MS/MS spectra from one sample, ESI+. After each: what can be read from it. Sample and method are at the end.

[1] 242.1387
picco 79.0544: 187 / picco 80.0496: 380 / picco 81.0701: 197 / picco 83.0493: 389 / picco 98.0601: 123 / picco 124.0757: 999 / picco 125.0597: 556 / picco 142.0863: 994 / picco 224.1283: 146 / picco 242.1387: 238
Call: Likely formula C12H19NO4 ([M+H]+, ion C12H20NO4+). Confidence 0.87. Observed at 437 s.
Peak formulas, by exact mass: 242.1387 = precursor | 224.1283 = C12H18NO3+ | 142.0863 = C7H12NO2+ | 125.0597 = C7H9O2+ | 124.0757 = C7H10NO+ | 98.0601 = C5H8NO+ | 83.0493 = C5H7O+ | 81.0701 = C6H9+ | 80.0496 = C5H6N+ | 79.0544 = C6H7+

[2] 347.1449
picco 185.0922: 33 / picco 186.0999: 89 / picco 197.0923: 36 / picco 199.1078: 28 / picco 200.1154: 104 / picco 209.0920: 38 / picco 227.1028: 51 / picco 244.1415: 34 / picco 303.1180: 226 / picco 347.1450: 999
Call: Tentative: Porphyra-334 (C14H22N2O8, [M+H]+), COC1=C(NC(C(=O)O)C(C)O)CC(O)(CO)CC1=NCC(=O)O, or a close isomer. Observed at 157 s.
Peak formulas, by exact mass: 347.1450 = precursor | 303.1180 = C12H19N2O7+ | 227.1028 = C10H15N2O4+ | 209.0920 = C10H13N2O3+ | 199.1078 = C9H15N2O3+ | 197.0923 = C9H13N2O3+ | 185.0922 = C8H13N2O3+

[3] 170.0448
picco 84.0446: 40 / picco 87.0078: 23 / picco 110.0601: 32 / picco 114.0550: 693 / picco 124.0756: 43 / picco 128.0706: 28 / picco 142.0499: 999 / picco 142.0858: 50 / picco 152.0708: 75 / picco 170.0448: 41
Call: Ion formula C7H8NO4+; adduct and structure open. Confidence 1.00. Observed at 266 s.
Peak formulas, by exact mass: 170.0448 = precursor | 142.0499 = C6H8NO3+ | 114.0550 = C5H8NO2+
Possible structures (probability): Macpca, O=C(O)CC(=O)NC1(C(=O)O)CC1 as [M+H-H2O]+, p=22% | CC(O)C(NC(=O)CC(=O)O)C(=O)O as [M+H-2H2O]+ (in silico), p=4% | something else, p=74%

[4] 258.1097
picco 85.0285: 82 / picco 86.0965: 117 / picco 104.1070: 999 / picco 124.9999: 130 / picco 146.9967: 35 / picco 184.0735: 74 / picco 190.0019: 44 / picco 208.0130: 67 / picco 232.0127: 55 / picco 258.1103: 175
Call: Ion formula C8H21NO6P+; adduct and structure open. Class: Glycerophospholipids. Confidence 0.99. Observed at 87 s.
Peak formulas, by exact mass: 258.1103 = precursor | 184.0735 = C5H15NO4P+ | 124.9999 = C2H6O4P+ | 104.1070 = C5H14NO+ | 86.0965 = C5H12N+ | 85.0285 = C4H5O2+

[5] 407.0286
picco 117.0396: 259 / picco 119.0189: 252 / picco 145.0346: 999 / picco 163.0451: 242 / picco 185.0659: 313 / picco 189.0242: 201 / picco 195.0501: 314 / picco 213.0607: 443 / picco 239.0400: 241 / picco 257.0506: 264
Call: No annotation. Observed at 323 s.

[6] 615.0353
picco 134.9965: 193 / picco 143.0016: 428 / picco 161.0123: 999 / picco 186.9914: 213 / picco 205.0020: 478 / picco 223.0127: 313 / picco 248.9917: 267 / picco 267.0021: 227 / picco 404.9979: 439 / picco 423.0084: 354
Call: No annotation. Observed at 302 s.

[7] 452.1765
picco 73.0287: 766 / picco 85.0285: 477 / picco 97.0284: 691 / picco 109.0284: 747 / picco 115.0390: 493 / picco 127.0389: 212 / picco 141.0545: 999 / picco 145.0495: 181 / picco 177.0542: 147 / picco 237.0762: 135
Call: Ion formula C18H30NO12+; adduct and structure open. Confidence 1.00. Observed at 443 s.
Peak formulas, by exact mass: 237.0762 = C12H13O5+ | 177.0542 = C10H9O3+ | 145.0495 = C6H9O4+ | 141.0545 = C7H9O3+ | 127.0389 = C6H7O3+ | 115.0390 = C5H7O3+ | 109.0284 = C6H5O2+ | 97.0284 = C5H5O2+ | 85.0285 = C4H5O2+ | 73.0287 = C3H5O2+

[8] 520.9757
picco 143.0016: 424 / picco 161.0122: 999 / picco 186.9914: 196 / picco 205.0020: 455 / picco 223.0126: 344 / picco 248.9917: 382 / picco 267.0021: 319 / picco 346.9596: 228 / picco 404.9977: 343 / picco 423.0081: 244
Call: Unassigned. Observed at 305 s.

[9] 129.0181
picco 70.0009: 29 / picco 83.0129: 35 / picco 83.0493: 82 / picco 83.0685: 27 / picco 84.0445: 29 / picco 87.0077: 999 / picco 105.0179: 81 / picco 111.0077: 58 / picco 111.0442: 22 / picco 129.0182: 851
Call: Tentative composition C5H5O4+. Confidence 0.79. Observed at 300 s.
Peak formulas, by exact mass: 129.0182 = precursor | 111.0077 = C5H3O3+ | 87.0077 = C3H3O3+

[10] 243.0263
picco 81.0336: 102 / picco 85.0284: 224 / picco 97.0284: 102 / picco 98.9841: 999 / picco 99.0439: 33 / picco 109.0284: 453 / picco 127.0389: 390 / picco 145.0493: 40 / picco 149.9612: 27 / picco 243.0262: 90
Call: Ion formula C6H12O8P+; adduct and structure open. Confidence 1.00. Observed at 278 s.
Peak formulas, by exact mass: 243.0262 = precursor | 145.0493 = C6H9O4+ | 127.0389 = C6H7O3+ | 109.0284 = C6H5O2+ | 98.9841 = H4O4P+ | 97.0284 = C5H5O2+ | 85.0284 = C4H5O2+ | 81.0336 = C5H5O+

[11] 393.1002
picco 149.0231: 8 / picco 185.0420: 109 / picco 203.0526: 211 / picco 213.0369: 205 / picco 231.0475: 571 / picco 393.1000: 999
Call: Likely formula C13H22O12 ([M+Na]+, ion C13H22NaO12+). Confidence 0.97. Observed at 104 s.
Peak formulas, by exact mass: 393.1000 = precursor | 231.0475 = C7H12NaO7+ | 213.0369 = C7H10NaO6+ | 203.0526 = C6H12NaO6+ | 185.0420 = C6H10NaO5+

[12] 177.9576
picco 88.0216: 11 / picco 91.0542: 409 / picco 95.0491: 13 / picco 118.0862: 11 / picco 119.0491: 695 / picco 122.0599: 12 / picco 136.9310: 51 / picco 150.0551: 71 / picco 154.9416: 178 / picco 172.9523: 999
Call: No confident match or formula. Observed at 241 s.

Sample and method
Organism or sample type: Solanum lycopersicum
Acquired on: Q Exactive
This injection: extract: methanol-water (1:1); material: Seedling; time: 2 days post planting; method: Scherzo column, positive ESI, Q Exactive
Title: Tomato Endophyte Positive Mode
